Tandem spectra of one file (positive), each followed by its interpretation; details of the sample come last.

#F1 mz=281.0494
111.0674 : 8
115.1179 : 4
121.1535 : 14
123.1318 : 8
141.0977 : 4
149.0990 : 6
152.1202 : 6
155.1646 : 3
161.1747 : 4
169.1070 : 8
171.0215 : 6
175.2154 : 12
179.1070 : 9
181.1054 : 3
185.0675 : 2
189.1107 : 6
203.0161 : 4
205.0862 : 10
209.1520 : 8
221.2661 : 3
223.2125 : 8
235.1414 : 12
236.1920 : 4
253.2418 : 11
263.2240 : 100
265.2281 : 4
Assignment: Not annotated. It comes off at 3123 s.

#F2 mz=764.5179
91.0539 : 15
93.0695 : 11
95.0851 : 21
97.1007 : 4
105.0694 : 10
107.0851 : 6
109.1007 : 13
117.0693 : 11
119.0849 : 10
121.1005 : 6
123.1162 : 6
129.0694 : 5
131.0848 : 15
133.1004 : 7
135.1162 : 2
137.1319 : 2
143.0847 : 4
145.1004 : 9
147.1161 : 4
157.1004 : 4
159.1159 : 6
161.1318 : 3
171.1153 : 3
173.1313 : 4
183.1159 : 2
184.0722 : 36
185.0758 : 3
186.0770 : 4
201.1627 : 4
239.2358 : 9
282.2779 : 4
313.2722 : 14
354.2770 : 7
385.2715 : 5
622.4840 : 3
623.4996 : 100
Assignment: The ion is C43H75NO8P+. Likely class: Glycerophospholipids. It comes off at 3006 s.
Annotated peaks: 91.0539 C7H7+; 93.0695 C7H9+; 95.0851 C7H11+; 97.1007 C7H13+; 105.0694 C8H9+; 107.0851 C8H11+; 109.1007 C8H13+; 117.0693 C9H9+; 119.0849 C9H11+; 121.1005 C9H13+; 123.1162 C9H15+; 129.0694 C10H9+; 131.0848 C10H11+; 133.1004 C10H13+; 143.0847 C11H11+; 145.1004 C11H13+; 147.1161 C11H15+; 157.1004 C12H13+; 159.1159 C12H15+; 173.1313 C13H17+; 184.0722 C5H15NO4P+; 239.2358 C16H31O+; 282.2779 C18H36NO+; 313.2722 C19H37O3+; 354.2770 C24H36NO+; 385.2715 C25H37O3+; 623.4996 C41H67O4+

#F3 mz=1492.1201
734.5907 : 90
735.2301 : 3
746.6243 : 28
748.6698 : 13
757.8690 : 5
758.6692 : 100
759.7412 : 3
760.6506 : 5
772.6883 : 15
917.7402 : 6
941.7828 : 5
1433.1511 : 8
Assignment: Not annotated. It comes off at 3125 s.

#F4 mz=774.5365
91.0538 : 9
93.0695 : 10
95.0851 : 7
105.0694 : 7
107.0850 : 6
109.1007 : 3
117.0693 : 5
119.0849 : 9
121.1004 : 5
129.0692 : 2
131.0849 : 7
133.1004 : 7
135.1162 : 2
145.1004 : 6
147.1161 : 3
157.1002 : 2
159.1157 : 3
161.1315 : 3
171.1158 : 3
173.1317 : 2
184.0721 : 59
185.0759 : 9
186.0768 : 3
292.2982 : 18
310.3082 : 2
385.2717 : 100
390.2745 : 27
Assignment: The ion is C45H77NO7P+. Likely class: Glycerophospholipids. It comes off at 3161 s.
Annotated peaks: 91.0538 C7H7+; 93.0695 C7H9+; 95.0851 C7H11+; 105.0694 C8H9+; 107.0850 C8H11+; 117.0693 C9H9+; 119.0849 C9H11+; 121.1004 C9H13+; 131.0849 C10H11+; 133.1004 C10H13+; 145.1004 C11H13+; 184.0721 C5H15NO4P+; 292.2982 C20H38N+; 385.2717 C25H37O3+; 390.2745 C20H41NO4P+

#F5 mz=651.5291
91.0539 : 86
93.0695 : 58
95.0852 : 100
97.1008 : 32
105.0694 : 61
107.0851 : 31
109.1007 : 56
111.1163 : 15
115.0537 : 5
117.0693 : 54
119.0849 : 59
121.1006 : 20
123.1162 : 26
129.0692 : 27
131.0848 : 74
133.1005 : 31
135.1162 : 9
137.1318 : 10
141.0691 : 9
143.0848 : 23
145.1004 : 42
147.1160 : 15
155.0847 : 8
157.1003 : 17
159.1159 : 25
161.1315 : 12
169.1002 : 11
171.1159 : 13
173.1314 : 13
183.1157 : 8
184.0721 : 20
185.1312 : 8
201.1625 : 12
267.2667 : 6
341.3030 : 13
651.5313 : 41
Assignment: Ion C43H71O4+, likely [M+H-H2O]+ of C43H72O5; structure open. It comes off at 3211 s.
Annotated peaks: 91.0539 C7H7+; 93.0695 C7H9+; 95.0852 C7H11+; 97.1008 C7H13+; 105.0694 C8H9+; 107.0851 C8H11+; 109.1007 C8H13+; 111.1163 C8H15+; 115.0537 C9H7+; 117.0693 C9H9+; 119.0849 C9H11+; 121.1006 C9H13+; 123.1162 C9H15+; 129.0692 C10H9+; 131.0848 C10H11+; 133.1005 C10H13+; 135.1162 C10H15+; 137.1318 C10H17+; 141.0691 C11H9+; 143.0848 C11H11+; 145.1004 C11H13+; 147.1160 C11H15+; 155.0847 C12H11+; 157.1003 C12H13+; 159.1159 C12H15+; 161.1315 C12H17+; 169.1002 C13H13+; 171.1159 C13H15+; 173.1314 C13H17+; 183.1157 C14H15+; 184.0721 C9H12O4+•; 185.1312 C14H17+; 201.1625 C15H21+; 267.2667 C18H35O+; 341.3030 C21H41O3+; 651.5313 C43H71O4+ precursor

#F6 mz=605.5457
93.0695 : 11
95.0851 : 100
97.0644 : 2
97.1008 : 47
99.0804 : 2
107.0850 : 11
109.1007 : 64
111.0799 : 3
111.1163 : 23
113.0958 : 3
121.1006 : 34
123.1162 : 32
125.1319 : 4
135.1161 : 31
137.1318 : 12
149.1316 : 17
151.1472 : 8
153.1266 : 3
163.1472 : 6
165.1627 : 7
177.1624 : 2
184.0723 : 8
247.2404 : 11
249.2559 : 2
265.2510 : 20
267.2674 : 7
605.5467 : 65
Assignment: Ion C39H73O4+, likely [M+H-H2O]+ of C39H74O5; structure open. It comes off at 2968 s.
Annotated peaks: 93.0695 C7H9+; 95.0851 C7H11+; 97.1008 C7H13+; 107.0850 C8H11+; 109.1007 C8H13+; 111.1163 C8H15+; 121.1006 C9H13+; 123.1162 C9H15+; 125.1319 C9H17+; 135.1161 C10H15+; 137.1318 C10H17+; 149.1316 C11H17+; 151.1472 C11H19+; 163.1472 C12H19+; 165.1627 C12H21+; 247.2404 C18H31+; 265.2510 C18H33O+; 267.2674 C18H35O+; 605.5467 C39H73O4+ precursor

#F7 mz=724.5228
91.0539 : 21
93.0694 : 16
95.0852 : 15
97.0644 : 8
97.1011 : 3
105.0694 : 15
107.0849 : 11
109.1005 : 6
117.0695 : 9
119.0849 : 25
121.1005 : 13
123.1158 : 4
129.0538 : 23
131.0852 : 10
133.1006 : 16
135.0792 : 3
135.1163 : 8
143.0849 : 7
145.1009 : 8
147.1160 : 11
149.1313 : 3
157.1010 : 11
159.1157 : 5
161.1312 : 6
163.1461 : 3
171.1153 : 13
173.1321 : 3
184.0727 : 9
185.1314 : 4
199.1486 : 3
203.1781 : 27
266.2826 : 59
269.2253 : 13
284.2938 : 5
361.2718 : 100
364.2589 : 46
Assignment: The ion is C41H75NO7P+. It comes off at 3134 s.
Annotated peaks: 91.0539 C7H7+; 93.0694 C7H9+; 95.0852 C7H11+; 97.0644 C6H9O+; 105.0694 C8H9+; 107.0849 C8H11+; 109.1005 C8H13+; 117.0695 C9H9+; 119.0849 C9H11+; 121.1005 C9H13+; 129.0538 C6H9O3+; 131.0852 C10H11+; 133.1006 C10H13+; 135.1163 C10H15+; 143.0849 C11H11+; 145.1009 C11H13+; 147.1160 C11H15+; 157.1010 C12H13+; 159.1157 C12H15+; 161.1312 C12H17+; 171.1153 C13H15+; 184.0727 C5H15NO4P+; 185.1314 C14H17+; 203.1781 C15H23+; 266.2826 C18H36N+; 269.2253 C20H29+; 284.2938 C18H38NO+; 361.2718 C23H37O3+; 364.2589 C18H39NO4P+

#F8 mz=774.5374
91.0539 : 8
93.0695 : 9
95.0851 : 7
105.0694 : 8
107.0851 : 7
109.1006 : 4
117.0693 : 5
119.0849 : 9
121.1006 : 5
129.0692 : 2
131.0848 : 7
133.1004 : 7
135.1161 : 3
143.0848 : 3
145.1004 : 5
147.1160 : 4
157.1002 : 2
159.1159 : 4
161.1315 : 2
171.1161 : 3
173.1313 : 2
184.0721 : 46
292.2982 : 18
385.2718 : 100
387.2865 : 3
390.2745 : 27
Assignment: The ion is C45H77NO7P+. It comes off at 3099 s.
Annotated peaks: 91.0539 C7H7+; 93.0695 C7H9+; 95.0851 C7H11+; 105.0694 C8H9+; 107.0851 C8H11+; 117.0693 C9H9+; 119.0849 C9H11+; 121.1006 C9H13+; 131.0848 C10H11+; 133.1004 C10H13+; 145.1004 C11H13+; 159.1159 C12H15+; 184.0721 C5H15NO4P+; 292.2982 C20H38N+; 385.2718 C25H37O3+; 390.2745 C20H41NO4P+

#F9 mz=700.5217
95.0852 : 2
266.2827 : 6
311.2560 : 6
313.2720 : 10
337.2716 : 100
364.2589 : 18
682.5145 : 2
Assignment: PE O-34:3, C39H74NO7P, [M+H]+ (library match). Only the total of carbons and double bonds is known. It comes off at 3172 s.
Annotated peaks: 95.0852 C7H11+; 266.2827 C18H36N+; 311.2560 C19H35O3+; 313.2720 C19H37O3+; 337.2716 C21H37O3+; 364.2589 C18H39NO4P+

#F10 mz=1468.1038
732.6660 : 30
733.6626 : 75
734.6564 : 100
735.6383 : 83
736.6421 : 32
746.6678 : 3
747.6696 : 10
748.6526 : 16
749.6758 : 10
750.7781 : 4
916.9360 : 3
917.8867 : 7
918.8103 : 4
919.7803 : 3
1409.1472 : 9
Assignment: No confident match or formula. It comes off at 2982 s.

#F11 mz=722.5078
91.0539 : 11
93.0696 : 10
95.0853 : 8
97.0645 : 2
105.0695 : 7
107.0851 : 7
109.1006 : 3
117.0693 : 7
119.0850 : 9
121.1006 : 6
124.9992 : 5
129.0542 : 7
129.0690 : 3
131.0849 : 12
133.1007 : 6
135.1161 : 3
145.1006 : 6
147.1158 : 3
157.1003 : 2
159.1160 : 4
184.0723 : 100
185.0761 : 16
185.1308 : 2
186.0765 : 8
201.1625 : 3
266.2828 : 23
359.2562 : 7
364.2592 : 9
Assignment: The ion is C41H73NO7P+. Likely class: Glycerophospholipids. It comes off at 2975 s.
Annotated peaks: 91.0539 C7H7+; 93.0696 C7H9+; 95.0853 C7H11+; 105.0695 C8H9+; 107.0851 C8H11+; 117.0693 C9H9+; 119.0850 C9H11+; 121.1006 C9H13+; 124.9992 C2H6O4P+; 129.0542 C6H9O3+; 131.0849 C10H11+; 133.1007 C10H13+; 145.1006 C11H13+; 184.0723 C5H15NO4P+; 266.2828 C18H36N+; 359.2562 C23H35O3+; 364.2592 C18H39NO4P+

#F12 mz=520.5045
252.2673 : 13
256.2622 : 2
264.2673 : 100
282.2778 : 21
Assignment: Fragments are those of a ceramide. Mass fits Cer 18:1;O2/16:0, C34H67NO3, as [M+H-H2O]+. Double-bond positions are not determined. It comes off at 3171 s.
Annotated peaks: 252.2673 C17H34N+; 264.2673 C18H34N+; 282.2778 C18H36NO+

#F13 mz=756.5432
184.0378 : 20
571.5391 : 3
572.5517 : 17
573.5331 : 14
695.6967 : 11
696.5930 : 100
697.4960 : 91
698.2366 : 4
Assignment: Unknown. It comes off at 2956 s.

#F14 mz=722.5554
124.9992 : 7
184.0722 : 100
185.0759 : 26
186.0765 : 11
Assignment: No confident match or formula. It comes off at 3041 s.

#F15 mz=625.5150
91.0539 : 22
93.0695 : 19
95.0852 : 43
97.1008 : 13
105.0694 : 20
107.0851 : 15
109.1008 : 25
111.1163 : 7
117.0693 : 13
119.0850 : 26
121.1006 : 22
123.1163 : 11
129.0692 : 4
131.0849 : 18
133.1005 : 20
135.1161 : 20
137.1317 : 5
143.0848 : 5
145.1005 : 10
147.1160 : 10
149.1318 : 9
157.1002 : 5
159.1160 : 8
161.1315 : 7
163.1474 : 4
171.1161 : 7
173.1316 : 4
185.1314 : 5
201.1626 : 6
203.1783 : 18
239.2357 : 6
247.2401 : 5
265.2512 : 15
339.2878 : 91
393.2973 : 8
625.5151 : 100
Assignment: Ion C41H69O4+, likely [M+H-H2O]+ of C41H70O5; structure open. It comes off at 3041 s.
Annotated peaks: 91.0539 C7H7+; 93.0695 C7H9+; 95.0852 C7H11+; 97.1008 C7H13+; 105.0694 C8H9+; 107.0851 C8H11+; 109.1008 C8H13+; 111.1163 C8H15+; 117.0693 C9H9+; 119.0850 C9H11+; 121.1006 C9H13+; 123.1163 C9H15+; 129.0692 C10H9+; 131.0849 C10H11+; 133.1005 C10H13+; 135.1161 C10H15+; 137.1317 C10H17+; 143.0848 C11H11+; 145.1005 C11H13+; 147.1160 C11H15+; 149.1318 C11H17+; 157.1002 C12H13+; 159.1160 C12H15+; 161.1315 C12H17+; 163.1474 C12H19+; 171.1161 C13H15+; 173.1316 C13H17+; 185.1314 C14H17+; 201.1626 C15H21+; 203.1783 C15H23+; 239.2357 C16H31O+; 247.2401 C18H31+; 265.2512 C18H33O+; 339.2878 C21H39O3+; 393.2973 C24H41O4+; 625.5151 C41H69O4+ precursor

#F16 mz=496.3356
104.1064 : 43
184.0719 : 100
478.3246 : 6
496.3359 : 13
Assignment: LPC 16:0, C24H50NO7P, [M+H]+; lysophosphatidylcholine by its class-specific fragments. It comes off at 2948 s.
Annotated peaks: 104.1064 C5H14NO+; 184.0719 C5H15NO4P+; 496.3359 C24H51NO7P+ precursor

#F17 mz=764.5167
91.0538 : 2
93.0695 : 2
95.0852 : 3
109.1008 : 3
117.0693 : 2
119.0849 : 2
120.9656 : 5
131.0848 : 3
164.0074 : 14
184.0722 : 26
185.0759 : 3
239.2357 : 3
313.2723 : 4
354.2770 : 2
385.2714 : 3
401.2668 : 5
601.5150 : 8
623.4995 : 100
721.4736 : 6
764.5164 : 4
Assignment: The ion is C43H75NO8P+. It comes off at 3097 s.
Annotated peaks: 184.0722 C5H15NO4P+; 313.2723 C19H37O3+; 401.2668 C25H37O4+; 601.5150 C39H69O4+; 623.4995 C41H67O4+; 721.4736 C41H70O8P+ (C2H5N lost); 764.5164 C43H75NO8P+ precursor

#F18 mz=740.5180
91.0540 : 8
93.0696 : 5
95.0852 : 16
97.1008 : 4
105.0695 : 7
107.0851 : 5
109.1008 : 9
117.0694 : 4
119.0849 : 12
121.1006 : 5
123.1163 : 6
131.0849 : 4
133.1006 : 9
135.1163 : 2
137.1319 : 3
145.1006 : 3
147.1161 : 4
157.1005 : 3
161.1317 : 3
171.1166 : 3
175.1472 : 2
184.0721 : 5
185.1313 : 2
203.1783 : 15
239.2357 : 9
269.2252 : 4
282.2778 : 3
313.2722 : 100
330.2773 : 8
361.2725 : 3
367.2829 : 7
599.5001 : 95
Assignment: The ion is C41H75NO8P+. It comes off at 3058 s.
Annotated peaks: 91.0540 C7H7+; 93.0696 C7H9+; 95.0852 C7H11+; 105.0695 C8H9+; 107.0851 C8H11+; 109.1008 C8H13+; 117.0694 C9H9+; 119.0849 C9H11+; 121.1006 C9H13+; 123.1163 C9H15+; 131.0849 C10H11+; 133.1006 C10H13+; 147.1161 C11H15+; 184.0721 C5H15NO4P+; 203.1783 C15H23+; 239.2357 C16H31O+; 269.2252 C20H29+; 313.2722 C19H37O3+; 330.2773 C22H36NO+; 367.2829 C22H39O4+; 599.5001 C39H67O4+

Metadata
Organism: Mus musculus
Instrument: LTQ Orbitrap Velos Pro
Material: lung
Time: 7 days
Method: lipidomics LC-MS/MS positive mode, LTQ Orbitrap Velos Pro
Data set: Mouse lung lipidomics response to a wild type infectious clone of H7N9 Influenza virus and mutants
Tags: omics, lipidomics, H7N9
Accession: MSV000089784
